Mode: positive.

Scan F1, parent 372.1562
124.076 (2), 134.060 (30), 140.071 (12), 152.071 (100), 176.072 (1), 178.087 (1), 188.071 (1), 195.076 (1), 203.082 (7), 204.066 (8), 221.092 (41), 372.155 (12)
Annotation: Ion C19H22N3O5+, likely [M+H]+ of C19H21N3O5; structure open. Observed at 2.2 min.
Peaks: 372.155 precursor; 221.092 C11H13N2O3+; 204.066 C11H10NO3+; 203.082 C11H11N2O2+; 152.071 C8H10NO2+; 140.071 C7H10NO2+; 134.060 C8H8NO+

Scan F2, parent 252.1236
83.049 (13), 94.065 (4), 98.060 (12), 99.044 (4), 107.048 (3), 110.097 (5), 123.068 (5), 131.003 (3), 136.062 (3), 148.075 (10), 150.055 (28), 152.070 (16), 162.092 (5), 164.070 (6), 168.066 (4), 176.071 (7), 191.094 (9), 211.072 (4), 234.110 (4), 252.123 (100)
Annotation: Ion C13H18NO4+, likely [M+H]+ of C13H17NO4; structure open. Observed at 2.8 min.
Peaks: 252.123 precursor; 191.094 C11H13NO2+•; 176.071 C10H10NO2+ (loss of C3H8O2); 168.066 C8H10NO3+ (loss of C5H8O); 164.070 C9H10NO2+ (loss of C4H8O2); 162.092 C10H12NO+ (loss of C3H6O3); 152.070 C8H10NO2+; 150.055 C8H8NO2+; 148.075 C9H10NO+; 123.068 C7H9NO+•; 110.097 C7H12N+; 107.048 C7H7O+; 99.044 C5H7O2+; 98.060 C5H8NO+; 94.065 C6H8N+; 83.049 C5H7O+

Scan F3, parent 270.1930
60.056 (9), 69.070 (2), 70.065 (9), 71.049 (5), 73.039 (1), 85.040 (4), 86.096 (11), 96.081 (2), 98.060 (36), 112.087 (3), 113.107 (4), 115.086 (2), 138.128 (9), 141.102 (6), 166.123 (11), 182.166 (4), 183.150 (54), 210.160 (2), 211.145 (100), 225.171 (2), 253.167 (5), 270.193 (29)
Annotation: Ion C12H24N5O2+, likely [M+H]+ of C12H23N5O2; structure open. Likely class: Carboxylic acids and derivatives. Observed at 2.1 min.
Peaks: 270.193 precursor; 253.167 C12H21N4O2+ (loss of NH3); 211.145 C11H19N2O2+ (loss of CH5N3); 183.150 C10H19N2O+ (loss of C2H5N3O); 182.166 C10H20N3+ (loss of C2H4N2O2); 166.123 C10H16NO+; 141.102 C7H13N2O+; 138.128 C9H16N+; 98.060 C5H8NO+; 86.096 C5H12N+; 85.040 C3H5N2O+; 71.049 C4H7O+; 70.065 C4H8N+
Chance of each structure for C12H23N5O2 [M+H]+: cyclo(L-Leu-Arg), CC(C)CC1NC(=O)C(CCCNC(=N)N)NC1=O (44%); CCC(C)C1NC(=O)C(CCCNC(=N)N)NC1=O (in silico) (7%); other (49%)

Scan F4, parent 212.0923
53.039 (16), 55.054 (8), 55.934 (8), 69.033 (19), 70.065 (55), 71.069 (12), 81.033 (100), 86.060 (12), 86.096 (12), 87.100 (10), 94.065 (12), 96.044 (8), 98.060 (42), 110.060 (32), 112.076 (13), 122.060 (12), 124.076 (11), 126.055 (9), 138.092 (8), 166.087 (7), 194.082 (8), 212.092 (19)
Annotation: Ion formula C10H14NO4+; adduct and structure open. Observed at 2.0 min.
Peaks: 212.092 precursor; 194.082 C10H12NO3+ (loss of H2O); 166.087 C9H12NO2+ (loss of CH2O2); 138.092 C8H12NO+ (loss of C2H2O3); 126.055 C6H8NO2+ (loss of C4H6O2); 124.076 C7H10NO+ (loss of C3H4O3); 122.060 C7H8NO+ (loss of C3H6O3); 112.076 C6H10NO+; 110.060 C6H8NO+; 98.060 C5H8NO+; 96.044 C5H6NO+; 94.065 C6H8N+; 86.060 C4H8NO+; 81.033 C5H5O+; 70.065 C4H8N+; 69.033 C4H5O+; 55.054 C4H7+; 53.039 C4H5+

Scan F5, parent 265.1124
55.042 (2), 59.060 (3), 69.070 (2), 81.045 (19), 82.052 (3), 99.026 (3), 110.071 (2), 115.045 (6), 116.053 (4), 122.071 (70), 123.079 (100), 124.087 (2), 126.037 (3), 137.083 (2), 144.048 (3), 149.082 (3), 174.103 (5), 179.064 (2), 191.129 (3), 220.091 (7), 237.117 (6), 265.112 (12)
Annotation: Ion formula C12H17N4OS+; adduct and structure open. Likely class: Diazines. Observed at 2.6 min.
Peaks: 265.112 precursor; 237.117 C11H17N4S+ (loss of CO); 220.091 C11H14N3S+ (loss of CH3NO); 174.103 C10H12N3+ (loss of C2H5NOS); 123.079 C6H9N3+•; 122.071 C6H8N3+; 116.053 C5H10NS+; 81.045 C4H5N2+

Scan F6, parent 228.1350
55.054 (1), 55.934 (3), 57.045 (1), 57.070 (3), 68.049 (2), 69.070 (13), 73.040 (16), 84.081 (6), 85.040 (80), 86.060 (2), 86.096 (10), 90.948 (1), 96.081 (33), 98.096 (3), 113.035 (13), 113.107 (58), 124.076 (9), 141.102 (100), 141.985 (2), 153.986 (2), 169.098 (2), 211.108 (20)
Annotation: Ion C10H18N3O3+, likely [M+H]+ of C10H17N3O3; structure open. Likely class: Carboxylic acids and derivatives. Observed at 2.4 min.
Peaks: 211.108 C10H15N2O3+ (loss of NH3); 141.102 C7H13N2O+ (loss of C3H5NO2); 124.076 C7H10NO+; 113.107 C6H13N2+; 113.035 C4H5N2O2+; 96.081 C6H10N+; 86.096 C5H12N+; 85.040 C3H5N2O+; 84.081 C5H10N+; 73.040 C2H5N2O+; 69.070 C5H9+
Chance of each structure for C10H17N3O3 [M+H]+: Cordycedipeptide A, CCC(C)C1NC(=O)C(CC(N)=O)NC1=O (38%); CC(C)CC1NC(=O)C(CC(N)=O)NC1=O (18%); other (44%)

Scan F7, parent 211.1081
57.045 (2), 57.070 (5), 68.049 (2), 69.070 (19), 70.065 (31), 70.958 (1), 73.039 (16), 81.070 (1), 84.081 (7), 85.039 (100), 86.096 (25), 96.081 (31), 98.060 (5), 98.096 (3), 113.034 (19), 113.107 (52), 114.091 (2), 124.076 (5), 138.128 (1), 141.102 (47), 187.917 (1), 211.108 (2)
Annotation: Ion formula C10H15N2O3+; adduct and structure open. Likely class: Carboxylic acids and derivatives. Observed at 2.4 min.
Peaks: 211.108 precursor; 141.102 C7H13N2O+ (loss of C3H2O2); 124.076 C7H10NO+ (loss of C3H5NO2); 113.107 C6H13N2+ (loss of C4H2O3); 113.034 C4H5N2O2+ (loss of C6H10O); 98.060 C5H8NO+; 96.081 C6H10N+; 86.096 C5H12N+; 85.039 C3H5N2O+; 84.081 C5H10N+; 73.039 C2H5N2O+; 70.065 C4H8N+; 69.070 C5H9+; 57.070 C4H9+
Chance of each structure for C10H14N2O3 [M+H]+: 1-acetyl-3-(2-methylpropylidene)piperazine-2,5-dione, CC(=O)N1CC(=O)NC(=CC(C)C)C1=O (15%); other (85%)

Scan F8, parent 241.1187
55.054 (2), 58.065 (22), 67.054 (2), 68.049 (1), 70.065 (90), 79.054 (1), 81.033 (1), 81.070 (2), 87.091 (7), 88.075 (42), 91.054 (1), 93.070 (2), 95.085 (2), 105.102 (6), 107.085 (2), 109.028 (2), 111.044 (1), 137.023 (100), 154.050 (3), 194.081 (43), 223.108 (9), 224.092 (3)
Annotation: Ion C11H17N2O4+, likely [M+H]+ of C11H16N2O4; structure open. Likely class: Benzene and substituted derivatives. Observed at 1.6 min.
Peaks: 223.108 C11H15N2O3+ (loss of H2O); 194.081 C10H12NO3+ (loss of CH5NO); 137.023 C7H5O3+; 105.102 C4H13N2O+; 88.075 C4H10NO+; 87.091 C4H11N2+; 70.065 C4H8N+; 58.065 C3H8N+
Chance of each structure for C11H16N2O4 [M+H]+: NCCC(O)CNC(=O)c1cccc(O)c1O (in silico) (6%); NCCC(O)CNC(=O)c1cc(O)ccc1O (in silico) (5%); other (89%)

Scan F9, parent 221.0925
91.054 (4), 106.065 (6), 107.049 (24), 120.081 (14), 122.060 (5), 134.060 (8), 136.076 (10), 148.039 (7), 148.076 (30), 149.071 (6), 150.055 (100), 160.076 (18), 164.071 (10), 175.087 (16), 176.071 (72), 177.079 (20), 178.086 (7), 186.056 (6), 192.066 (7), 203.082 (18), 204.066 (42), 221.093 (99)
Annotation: Ion formula C11H13N2O3+; adduct and structure open. Observed at 2.1 min.
Peaks: 221.093 precursor; 204.066 C11H10NO3+ (loss of NH3); 203.082 C11H11N2O2+ (loss of H2O); 192.066 C10H10NO3+ (loss of CH3N); 186.056 C11H8NO2+ (loss of H2O + NH3); 178.086 C10H12NO2+ (loss of HNCO); 177.079 C10H11NO2+•; 176.071 C10H10NO2+ (loss of CH3NO); 175.087 C10H11N2O+ (loss of CH2O2); 164.071 C9H10NO2+ (loss of C2H3NO); 160.076 C10H10NO+ (loss of CH3NO2); 150.055 C8H8NO2+ (loss of C3H5NO); 149.071 C8H9N2O+ (loss of C3H4O2); 148.076 C9H10NO+ (loss of C2H3NO2); 148.039 C8H6NO2+ (loss of C3H7NO); 136.076 C8H10NO+ (loss of C3H3NO2); 134.060 C8H8NO+ (loss of C3H5NO2); 122.060 C7H8NO+ (loss of C4H5NO2); 120.081 C8H10N+; 107.049 C7H7O+; 106.065 C7H8N+; 91.054 C7H7+

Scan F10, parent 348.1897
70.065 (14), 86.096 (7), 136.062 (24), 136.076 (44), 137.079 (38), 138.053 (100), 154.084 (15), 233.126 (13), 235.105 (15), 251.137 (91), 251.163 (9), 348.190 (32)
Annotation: Ion C16H27N3NaO4+, likely [M+Na]+ of C16H27N3O4; structure open. Observed at 2.3 min.
Peaks: 348.190 precursor; 251.163 C15H23O3+ (loss of CH4N3NaO); 251.137 C11H20N2NaO3+ (loss of C5H7NO); 235.105 C10H16N2NaO3+; 233.126 C11H18N2NaO2+; 154.084 C6H13NNaO2+; 138.053 C5H9NNaO2+; 136.076 C8H10NO+; 86.096 C5H12N+; 70.065 C4H8N+
Chance of each structure for C16H27N3O4 [M+Na]+: Ile-Pro-Pro, CCC(C)C(N)C(=O)N1CCCC1C(=O)N1CCCC1C(=O)O (38%); Leu-Pro-Pro, CC(C)CC(N)C(=O)N1CCCC1C(=O)N1CCCC1C(=O)O (35%); other (27%)

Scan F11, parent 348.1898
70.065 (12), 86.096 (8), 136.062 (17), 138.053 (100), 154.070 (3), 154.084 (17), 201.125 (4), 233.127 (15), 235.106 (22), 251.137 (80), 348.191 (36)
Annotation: Ion C16H27N3NaO4+, likely [M+Na]+ of C16H27N3O4; structure open. Observed at 2.2 min.
Peaks: 348.191 precursor; 251.137 C11H20N2NaO3+ (loss of C5H7NO); 235.106 C10H16N2NaO3+; 233.127 C11H18N2NaO2+; 154.084 C6H13NNaO2+; 138.053 C5H9NNaO2+; 86.096 C5H12N+; 70.065 C4H8N+
Chance of each structure for C16H27N3O4 [M+Na]+: Ile-Pro-Pro, CCC(C)C(N)C(=O)N1CCCC1C(=O)N1CCCC1C(=O)O (38%); Leu-Pro-Pro, CC(C)CC(N)C(=O)N1CCCC1C(=O)N1CCCC1C(=O)O (35%); other (27%)

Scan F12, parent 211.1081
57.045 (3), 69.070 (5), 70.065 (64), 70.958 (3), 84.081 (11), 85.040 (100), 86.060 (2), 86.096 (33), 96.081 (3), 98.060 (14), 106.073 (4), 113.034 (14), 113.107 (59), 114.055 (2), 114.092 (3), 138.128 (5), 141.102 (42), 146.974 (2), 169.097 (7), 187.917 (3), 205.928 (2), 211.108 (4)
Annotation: Ion formula C10H15N2O3+; adduct and structure open. Likely class: Carboxylic acids and derivatives. Observed at 2.5 min.
Peaks: 211.108 precursor; 169.097 C8H13N2O2+ (loss of C2H2O); 141.102 C7H13N2O+ (loss of C3H2O2); 113.107 C6H13N2+ (loss of C4H2O3); 113.034 C4H5N2O2+ (loss of C6H10O); 98.060 C5H8NO+; 86.096 C5H12N+; 85.040 C3H5N2O+; 84.081 C5H10N+; 70.065 C4H8N+; 69.070 C5H9+

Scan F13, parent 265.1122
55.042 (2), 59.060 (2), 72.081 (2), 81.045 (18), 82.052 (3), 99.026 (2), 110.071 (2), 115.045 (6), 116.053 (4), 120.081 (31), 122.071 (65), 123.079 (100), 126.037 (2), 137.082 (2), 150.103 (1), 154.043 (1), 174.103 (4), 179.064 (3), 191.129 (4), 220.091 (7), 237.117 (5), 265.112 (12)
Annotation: Ion formula C12H17N4OS+; adduct and structure open. Likely class: Diazines. Observed at 2.8 min.
Peaks: 265.112 precursor; 237.117 C11H17N4S+ (loss of CO); 220.091 C11H14N3S+ (loss of CH3NO); 174.103 C10H12N3+ (loss of C2H5NOS); 123.079 C6H9N3+•; 122.071 C6H8N3+; 120.081 C8H10N+; 116.053 C5H10NS+; 81.045 C4H5N2+

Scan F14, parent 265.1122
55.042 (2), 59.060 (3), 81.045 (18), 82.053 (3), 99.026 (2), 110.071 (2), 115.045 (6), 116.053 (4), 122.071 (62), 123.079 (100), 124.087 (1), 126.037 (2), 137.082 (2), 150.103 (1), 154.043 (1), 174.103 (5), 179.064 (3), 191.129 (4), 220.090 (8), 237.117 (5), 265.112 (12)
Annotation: Ion formula C12H17N4OS+; adduct and structure open. Likely class: Diazines. Observed at 2.7 min.
Peaks: 265.112 precursor; 237.117 C11H17N4S+ (loss of CO); 220.090 C11H14N3S+ (loss of CH3NO); 174.103 C10H12N3+ (loss of C2H5NOS); 123.079 C6H9N3+•; 122.071 C6H8N3+; 116.053 C5H10NS+; 81.045 C4H5N2+

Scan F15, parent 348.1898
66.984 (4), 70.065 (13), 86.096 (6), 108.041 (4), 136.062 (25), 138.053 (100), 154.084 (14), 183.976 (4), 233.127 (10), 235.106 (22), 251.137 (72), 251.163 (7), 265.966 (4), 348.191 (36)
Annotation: Ion C16H27N3NaO4+, likely [M+Na]+ of C16H27N3O4; structure open. Observed at 2.1 min.
Peaks: 348.191 precursor; 251.163 C15H23O3+ (loss of CH4N3NaO); 251.137 C11H20N2NaO3+ (loss of C5H7NO); 235.106 C10H16N2NaO3+; 233.127 C11H18N2NaO2+; 154.084 C6H13NNaO2+; 138.053 C5H9NNaO2+; 86.096 C5H12N+; 70.065 C4H8N+
Chance of each structure for C16H27N3O4 [M+Na]+: Ile-Pro-Pro, CCC(C)C(N)C(=O)N1CCCC1C(=O)N1CCCC1C(=O)O (38%); Leu-Pro-Pro, CC(C)CC(N)C(=O)N1CCCC1C(=O)N1CCCC1C(=O)O (35%); other (27%)

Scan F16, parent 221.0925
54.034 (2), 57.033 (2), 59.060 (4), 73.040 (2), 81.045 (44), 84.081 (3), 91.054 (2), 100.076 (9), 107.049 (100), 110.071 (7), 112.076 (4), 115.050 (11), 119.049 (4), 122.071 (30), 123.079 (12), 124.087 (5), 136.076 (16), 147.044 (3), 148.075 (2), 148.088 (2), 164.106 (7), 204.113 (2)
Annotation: Ion C11H13N2O3+, likely [M+H]+ of C11H12N2O3; structure open. Observed at 1.7 min.
Peaks: 136.076 C8H10NO+ (loss of C3H3NO2); 115.050 C4H7N2O2+; 107.049 C7H7O+; 100.076 C5H10NO+; 81.045 C4H5N2+; 59.060 C2H7N2+
Chance of each structure for C11H12N2O3 [M+H]+: O=C1CNC(=O)C(Cc2ccc(O)cc2)N1 (46%); other (54%)

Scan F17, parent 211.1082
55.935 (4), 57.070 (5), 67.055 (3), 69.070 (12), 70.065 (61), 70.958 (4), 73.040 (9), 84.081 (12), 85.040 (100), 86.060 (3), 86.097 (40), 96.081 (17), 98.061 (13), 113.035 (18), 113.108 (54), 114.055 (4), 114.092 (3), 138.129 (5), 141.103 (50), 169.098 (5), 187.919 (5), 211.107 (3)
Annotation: Ion formula C10H15N2O3+; adduct and structure open. Likely class: Carboxylic acids and derivatives. Observed at 2.7 min.
Peaks: 211.107 precursor; 113.108 C6H13N2+ (loss of C4H2O3); 113.035 C4H5N2O2+ (loss of C6H10O); 98.061 C5H8NO+; 96.081 C6H10N+; 86.097 C5H12N+; 85.040 C3H5N2O+; 84.081 C5H10N+; 73.040 C2H5N2O+; 70.065 C4H8N+; 69.070 C5H9+; 57.070 C4H9+

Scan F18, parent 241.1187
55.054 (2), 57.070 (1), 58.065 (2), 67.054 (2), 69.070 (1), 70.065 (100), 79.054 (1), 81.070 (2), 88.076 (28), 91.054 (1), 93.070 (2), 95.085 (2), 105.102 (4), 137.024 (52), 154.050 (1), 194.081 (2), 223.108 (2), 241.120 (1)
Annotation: Ion C11H17N2O4+, likely [M+H]+ of C11H16N2O4; structure open. Likely class: Benzene and substituted derivatives. Observed at 1.8 min.
Peaks: 241.120 precursor; 137.024 C7H5O3+; 105.102 C4H13N2O+; 88.076 C4H10NO+; 70.065 C4H8N+
Chance of each structure for C11H16N2O4 [M+H]+: NCCC(O)CNC(=O)c1cccc(O)c1O (in silico) (6%); NCCC(O)CNC(=O)c1cc(O)ccc1O (in silico) (5%); other (89%)

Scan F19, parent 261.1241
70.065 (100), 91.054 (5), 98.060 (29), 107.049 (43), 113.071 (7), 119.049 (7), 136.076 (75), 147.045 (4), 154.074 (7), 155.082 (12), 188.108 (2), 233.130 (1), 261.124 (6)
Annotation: Level 2: cyclo(tyrosyl-prolyl) | C14H16N2O3 | [M+H]+ | O=C1C(Cc2ccc(O)cc2)N=C(O)C2CCCN12 No standard was run, so an isomer is possible. (Organic acids and derivatives / Carboxylic acids and derivatives). Observed at 2.7 min.
Peaks: 261.124 precursor; 188.108 C12H14NO+ (loss of C2H3NO2); 155.082 C7H11N2O2+ (*C1N=C(O)C2CCCN2C1=O); 147.045 C9H7O2+; 136.076 C8H10NO+ tyrosine immonium; 119.049 C8H7O+; 113.071 C5H9N2O+; 107.049 C7H7O+ hydroxybenzyl; 98.060 C5H8NO+; 70.065 C4H8N+ pyrrolinium (proline/pyrrolidine immonium)

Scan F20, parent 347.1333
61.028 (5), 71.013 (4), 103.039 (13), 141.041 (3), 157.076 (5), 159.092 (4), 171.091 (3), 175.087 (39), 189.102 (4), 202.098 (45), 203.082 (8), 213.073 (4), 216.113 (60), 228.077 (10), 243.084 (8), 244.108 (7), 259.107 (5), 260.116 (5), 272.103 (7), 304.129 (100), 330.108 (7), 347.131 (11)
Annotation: Ion formula C16H19N4O5+; adduct and structure open. Observed at 2.4 min.
Peaks: 347.131 precursor; 330.108 C16H16N3O5+ (loss of NH3); 304.129 C15H18N3O4+ (loss of HNCO); 272.103 C14H14N3O3+ (loss of C2H5NO2); 259.107 C14H15N2O3+ (loss of C2H4N2O2); 244.108 C13H14N3O2+; 228.077 C12H10N3O2+; 216.113 C12H14N3O+; 203.082 C11H11N2O2+; 202.098 C11H12N3O+; 189.102 C11H13N2O+; 175.087 C10H11N2O+; 159.092 C10H11N2+; 157.076 C10H9N2+; 103.039 C4H7O3+; 71.013 C3H3O2+; 61.028 C2H5O2+

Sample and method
Species: Burkholderia
MS platform: Orbitrap ID-X
Preparation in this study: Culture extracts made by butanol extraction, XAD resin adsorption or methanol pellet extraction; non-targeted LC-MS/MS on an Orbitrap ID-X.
Sample: method: Orbitrap ID-X LC-MS/MS; extract: butanol; medium: M9
Project: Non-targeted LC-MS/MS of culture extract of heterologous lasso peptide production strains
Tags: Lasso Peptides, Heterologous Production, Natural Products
